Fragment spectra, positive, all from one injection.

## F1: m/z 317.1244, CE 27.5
70.066 0.221 (C4H8N+)
130.065 0.726 (C9H8N+)
132.045 0.255 (C8H6NO+)
157.076 0.379 (C10H9N2+)
158.060 0.366 (C10H8NO+)
167.046 0.173 (C7H7N2O3+)
184.087 0.365 (C11H10N3+)
212.082 0.170 (C12H10N3O+)
237.066 0.330 (C14H9N2O2+ (loss of CH8N2O2))
240.077 0.319 (C13H10N3O2+ (loss of C2H7NO2))
258.087 0.354 (C13H12N3O3+ (loss of C2H5NO))
282.087 0.916 (C15H12N3O3+ (loss of H2O + NH3))
299.114 0.318 (C15H15N4O3+ (loss of H2O))
300.098 1.000 (C15H14N3O4+ (loss of NH3))
ID: C15H17N4O4+; most likely C15H16N4O4 as [M+H]+. No structure assigned. Confidence 0.82.
Chance of each structure for C15H16N4O4 [M+H]+: NC(=O)CC1NC(=O)C2CC3(O)c4ccccc4NC3N2C1=O (in silico): 0.24; none of these: 0.76

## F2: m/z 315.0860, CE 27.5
57.034 0.079 (C3H5O+)
81.034 0.037
85.029 0.218 (C4H5O2+)
109.029 0.047 (C6H5O2+)
125.024 0.035
171.029 0.034
195.029 1.000 (C9H7O5+)
315.086 0.039 (C17H15O6+ precursor)
ID: C17H15O6+; most likely C17H14O6 as [M+H]+. No structure assigned. Confidence 0.95.

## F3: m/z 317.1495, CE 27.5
69.071 0.092 (C5H9+)
79.055 0.116 (C6H7+)
81.034 0.100 (C5H5O+)
86.097 0.278 (C5H12N+)
97.065 0.944 (C6H9O+)
109.029 0.170 (C6H5O2+)
130.065 0.267 (C9H8N+)
146.060 0.077 (C9H8NO+)
157.076 0.429 (C10H9N2+)
158.060 0.075 (C10H8NO+)
203.081 1.000 (C11H11N2O2+)
206.057 0.066
299.138 0.248
317.149 0.214 (C17H21N2O4+ precursor)
ID: C17H21N2O4+; most likely C17H20N2O4 as [M+H]+. No structure assigned. Confidence 0.92.

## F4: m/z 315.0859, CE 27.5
57.034 0.083 (C3H5O+)
81.034 0.044 (C5H5O+)
85.029 0.230 (C4H5O2+)
109.029 0.057 (C6H5O2+)
125.024 0.044 (C6H5O3+)
171.029 0.038
195.029 1.000 (C9H7O5+)
213.039 0.048 (C9H9O6+)
213.091 0.056 (C14H13O2+)
255.138 0.139
315.087 0.050 (C17H15O6+ precursor)
ID: C17H15O6+; most likely C17H14O6 as [M+H]+. No structure assigned. Confidence 0.93.

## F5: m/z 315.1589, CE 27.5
123.044 0.128 (C7H7O2+)
149.023 0.208 (C8H5O3+)
167.034 0.276 (C8H7O4+)
185.096 0.124 (C13H13O+)
194.045 0.511
201.091 0.205 (C13H13O2+)
213.091 0.395 (C14H13O2+)
227.143 0.157 (C16H19O+ (loss of C3H4O3))
237.128 0.097 (C17H17O+ (loss of C2H6O3))
243.102 0.162 (C15H15O3+ (loss of C4H8O))
255.138 1.000 (C17H19O2+ (loss of C2H4O2))
273.148 0.271 (C17H21O3+ (loss of C2H2O))
297.149 0.121 (C19H21O3+ (loss of H2O))
315.159 0.777 (C19H23O4+ precursor)
ID: Ion formula C19H23O4+; adduct and structure open. Confidence 1.00.
Chance of each structure for C19H22O4 [M+H]+: CC1(C)C=Cc2cc3c(c(CCC(=O)O)c2O1)OC(C)(C)C=C3: 0.17; Oxeglitazar, COc1ccc2c(c1)C(C=CC(C)=CC(=O)O)=CC(C)(C)CO2: 0.07; none of these: 0.76

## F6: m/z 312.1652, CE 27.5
69.034 0.223 (C4H5O+)
69.071 0.126 (C5H9+)
70.066 0.316
72.082 0.150
84.081 0.187
85.029 1.000 (C4H5O2+)
86.097 0.143
87.081 0.118 (C5H11O+)
97.029 0.269 (C5H5O2+)
109.029 0.114 (C6H5O2+)
127.039 0.221 (C6H7O3+)
129.103 0.107
145.050 0.531 (C6H9O4+)
151.039 0.200 (C8H7O3+)
ID: Ion formula C12H26NO8+; adduct and structure open. Confidence 0.99.

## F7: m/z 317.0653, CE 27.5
92.026 0.032 (C6H4O+•)
93.034 0.031 (C6H5O+)
121.029 0.028 (C7H5O2+)
153.018 0.183 (C7H5O4+)
228.042 0.042 (C13H8O4+•)
229.050 0.076 (C13H9O4+ (loss of C3H4O3))
245.045 0.037 (C13H9O5+ (loss of C3H4O2))
246.052 0.032 (C13H10O5+•)
257.044 0.047 (C14H9O5+ (loss of C2H4O2))
273.040 0.033 (C14H9O6+ (loss of C2H4O))
274.047 0.073 (C14H10O6+•)
285.039 0.081 (C15H9O6+ (loss of CH4O))
302.042 0.231 (C15H10O7+•)
317.066 1.000 (C16H13O7+ precursor)
ID: Ion formula C16H13O7+; adduct and structure open. Class: Flavonoids. Confidence 1.00.

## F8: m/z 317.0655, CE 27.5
92.026 0.025 (C6H4O+•)
93.034 0.026 (C6H5O+)
153.018 0.146 (C7H5O4+)
217.049 0.029 (C12H9O4+)
228.042 0.035 (C13H8O4+•)
229.050 0.067 (C13H9O4+ (loss of C3H4O3))
245.044 0.037 (C13H9O5+ (loss of C3H4O2))
246.052 0.029 (C13H10O5+•)
257.044 0.035 (C14H9O5+ (loss of C2H4O2))
273.040 0.030 (C14H9O6+ (loss of C2H4O))
274.047 0.065 (C14H10O6+•)
285.039 0.077 (C15H9O6+ (loss of CH4O))
302.042 0.196 (C15H10O7+•)
317.066 1.000 (C16H13O7+ precursor)
ID: Ion formula C16H13O7+; adduct and structure open. Class: Flavonoids. Confidence 1.00.

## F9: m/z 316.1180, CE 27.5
240.066 0.070 (C14H10NO3+ (loss of C3H8O2))
242.081 0.064 (C14H12NO3+ (loss of C3H6O2))
244.060 0.052 (C13H10NO4+ (loss of C4H8O))
256.060 0.373 (C14H10NO4+ (loss of C3H8O))
268.060 0.162 (C15H10NO4+ (loss of C2H8O))
270.076 0.275 (C15H12NO4+ (loss of C2H6O))
271.084 0.267 (C15H13NO4+•)
282.076 0.052 (C16H12NO4+ (loss of CH6O))
283.084 0.127 (C16H13NO4+•)
284.093 0.052 (C16H14NO4+ (loss of CH4O))
286.071 0.045 (C15H12NO5+ (loss of C2H6))
298.107 0.078 (C17H16NO4+ (loss of H2O))
301.058 0.071
316.118 1.000 (C17H18NO5+ precursor)
ID: C17H18NO5+; most likely C17H17NO5 as [M+H]+. No structure assigned. Confidence 0.96.

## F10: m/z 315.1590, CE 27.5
91.055 0.094 (C7H7+)
147.044 0.189 (C9H7O2+)
175.039 1.000 (C10H7O3+)
187.039 0.071 (C11H7O3+)
189.055 0.057 (C11H9O3+)
213.091 0.096 (C14H13O2+)
215.070 0.098 (C13H11O3+)
241.086 0.075 (C15H13O3+ (loss of C4H10O))
255.102 0.102 (C16H15O3+ (loss of C3H8O))
255.138 0.119 (C17H19O2+ (loss of C2H4O2))
259.097 0.141 (C15H15O4+ (loss of C4H8))
273.148 0.393 (C17H21O3+ (loss of C2H2O))
297.148 0.173 (C19H21O3+ (loss of H2O))
315.159 0.285 (C19H23O4+ precursor)
ID: Ion formula C19H23O4+; adduct and structure open. Confidence 1.00.

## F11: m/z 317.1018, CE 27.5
71.050 0.238 (C4H7O+)
99.045 1.000 (C5H7O2+)
183.080 0.115 (C13H11O+)
191.071 0.213 (C11H11O3+)
211.075 0.169 (C14H11O2+)
219.065 0.182 (C12H11O4+ (loss of C5H6O2))
235.060 0.211 (C12H11O5+ (loss of C5H6O))
256.073 0.113 (C15H12O4+•)
257.081 0.212 (C15H13O4+ (loss of C2H4O2))
271.096 0.141 (C16H15O4+ (loss of CH2O2))
273.112 0.203 (C16H17O4+ (loss of CO2))
289.107 0.305 (C16H17O5+ (loss of CO))
299.091 0.787 (C17H15O5+ (loss of H2O))
317.102 0.720 (C17H17O6+ precursor)
ID: Ion formula C17H17O6+; adduct and structure open. Confidence 1.00.

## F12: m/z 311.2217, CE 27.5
55.055 0.516 (C4H7+)
67.055 0.729 (C5H7+)
69.071 0.769 (C5H9+)
79.055 0.812 (C6H7+)
81.071 1.000 (C6H9+)
93.070 0.868 (C7H9+)
95.086 0.684 (C7H11+)
105.070 0.545 (C8H9+)
107.086 0.531 (C8H11+)
121.102 0.658 (C9H13+)
175.039 0.480
209.117 0.746 (C12H17O3+)
237.112 0.620
275.200 0.960 (C18H27O2+ (loss of 2 H2O))
ID: Ion formula C18H31O4+; adduct and structure open. Class: Fatty Acyls. Confidence 1.00.

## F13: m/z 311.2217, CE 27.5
55.055 0.516 (C4H7+)
67.055 0.729 (C5H7+)
69.071 0.769 (C5H9+)
79.055 0.812 (C6H7+)
81.071 1.000 (C6H9+)
93.070 0.868 (C7H9+)
95.086 0.684 (C7H11+)
105.070 0.545 (C8H9+)
107.086 0.531 (C8H11+)
121.102 0.658 (C9H13+)
175.039 0.480
209.117 0.746 (C12H17O3+)
237.112 0.620
275.200 0.960 (C18H27O2+ (loss of 2 H2O))
ID: Ion formula C18H31O4+; adduct and structure open. Confidence 1.00.

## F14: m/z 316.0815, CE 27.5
227.058 0.025 (C13H9NO3+•)
230.045 0.048 (C12H8NO4+ (loss of C4H6O2))
244.060 0.026 (C13H10NO4+ (loss of C3H4O2))
245.068 0.038 (C13H11NO4+•)
255.053 0.044 (C14H9NO4+•)
256.061 0.037 (C14H10NO4+ (loss of C2H4O2))
258.040 0.102 (C13H8NO5+ (loss of C3H6O))
272.055 0.044 (C14H10NO5+ (loss of C2H4O))
273.063 0.101 (C14H11NO5+•)
286.035 0.058 (C14H8NO6+ (loss of C2H6))
288.087 0.029
300.050 0.133 (C15H10NO6+ (loss of CH4))
301.058 0.226 (C15H11NO6+•)
316.082 1.000 (C16H14NO6+ precursor)
ID: Level 3: related to the [M+H]+ ion of Iso-gamma-fagarine, COc1cccc2c(=O)c3ccoc3n(C)c12, with +C3H2O3 (+86.0004 Da). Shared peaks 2, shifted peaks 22. Ion C16H14NO6+, neutral C16H13NO6. The formula is firmer than the structure.

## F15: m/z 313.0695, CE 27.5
121.029 0.072 (C7H5O2+)
149.023 0.028 (C8H5O3+)
151.039 0.026 (C8H7O3+)
167.034 0.058 (C8H7O4+)
177.018 0.020 (C9H5O4+)
195.029 0.036 (C9H7O5+)
229.050 0.020 (C13H9O4+ (loss of C4H4O2))
256.073 0.022 (C15H12O4+•)
267.065 0.114 (C16H11O4+ (loss of CH2O2))
270.052 0.036 (C15H10O5+•)
283.060 0.093 (C16H11O5+ (loss of CH2O))
284.068 0.157 (C16H12O5+•)
295.060 0.076 (C17H11O5+ (loss of H2O))
313.070 1.000 (C17H13O6+ precursor)
ID: C17H13O6+; most likely C17H12O6 as [M+H]+. No structure assigned. Class: Flavonoids. Confidence 0.96.

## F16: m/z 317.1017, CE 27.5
71.050 0.263 (C4H7O+)
99.045 1.000 (C5H7O2+)
191.070 0.225 (C11H11O3+)
211.075 0.180 (C14H11O2+)
219.065 0.156 (C12H11O4+ (loss of C5H6O2))
235.060 0.215 (C12H11O5+ (loss of C5H6O))
246.089 0.126 (C14H14O4+•)
257.081 0.197 (C15H13O4+ (loss of C2H4O2))
259.060 0.122 (C14H11O5+ (loss of C3H6O))
271.097 0.126 (C16H15O4+ (loss of CH2O2))
273.112 0.183 (C16H17O4+ (loss of CO2))
289.107 0.316 (C16H17O5+ (loss of CO))
299.091 0.815 (C17H15O5+ (loss of H2O))
317.102 0.759 (C17H17O6+ precursor)
ID: Ion formula C17H17O6+; adduct and structure open. Confidence 1.00.

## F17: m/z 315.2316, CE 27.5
67.055 0.572 (C5H7+)
79.055 0.256 (C6H7+)
81.071 0.650 (C6H9+)
91.055 0.272 (C7H7+)
93.070 0.363 (C7H9+)
95.086 0.517 (C7H11+)
105.070 0.265 (C8H9+)
107.086 0.249 (C8H11+)
109.101 0.262 (C8H13+)
119.086 0.245 (C9H11+)
131.086 0.211 (C10H11+)
133.101 0.224 (C10H13+)
175.039 0.400
315.232 1.000 (C21H31O2+ precursor)
ID: Ion formula C21H31O2+; adduct and structure open. Confidence 1.00.

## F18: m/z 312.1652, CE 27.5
69.034 0.223 (C4H5O+)
69.071 0.126 (C5H9+)
70.066 0.316
72.082 0.150
84.081 0.187
85.029 1.000 (C4H5O2+)
86.097 0.143
87.081 0.118 (C5H11O+)
97.029 0.269 (C5H5O2+)
109.029 0.114 (C6H5O2+)
127.039 0.221 (C6H7O3+)
129.103 0.107
145.050 0.531 (C6H9O4+)
151.039 0.200 (C8H7O3+)
ID: Ion formula C12H26NO8+; adduct and structure open. Confidence 0.99.

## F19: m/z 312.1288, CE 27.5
69.034 0.360 (C4H5O+)
70.066 0.366
72.082 0.109
81.034 0.219 (C5H5O+)
85.029 1.000 (C4H5O2+)
87.008 0.472 (C3H3O3+)
97.029 0.433 (C5H5O2+)
105.019 0.889 (C3H5O4+)
109.029 0.251 (C6H5O2+)
127.039 0.760 (C6H7O3+)
145.050 0.406 (C6H9O4+)
159.029 0.135 (C6H7O5+)
213.124 0.118
231.050 0.234 (C9H11O7+ (loss of C2H11NO2))
ID: Ion formula C11H22NO9+; adduct and structure open. Class: Organooxygen compounds. Confidence 1.00.

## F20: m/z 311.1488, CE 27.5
69.034 0.264 (C4H5O+)
79.055 0.289 (C6H7+)
81.034 0.296 (C5H5O+)
85.029 0.142 (C4H5O2+)
91.055 0.228 (C7H7+)
93.070 1.000 (C7H9+)
105.034 0.273 (C7H5O+)
105.070 0.145 (C8H9+)
107.086 0.191 (C8H11+)
109.029 0.120 (C6H5O2+)
119.086 0.159 (C9H11+)
121.101 0.917 (C9H13+)
149.096 0.337 (C10H13O+)
158.060 0.123
ID: Ion formula C16H23O6+; adduct and structure open. Confidence 0.99.

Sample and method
Organism listed for the study: Citrus trifoliata
Acquired on: Q Exactive
Study: Reference metabolome of Citrus trifoliata, several tissues, redundant spectra removed
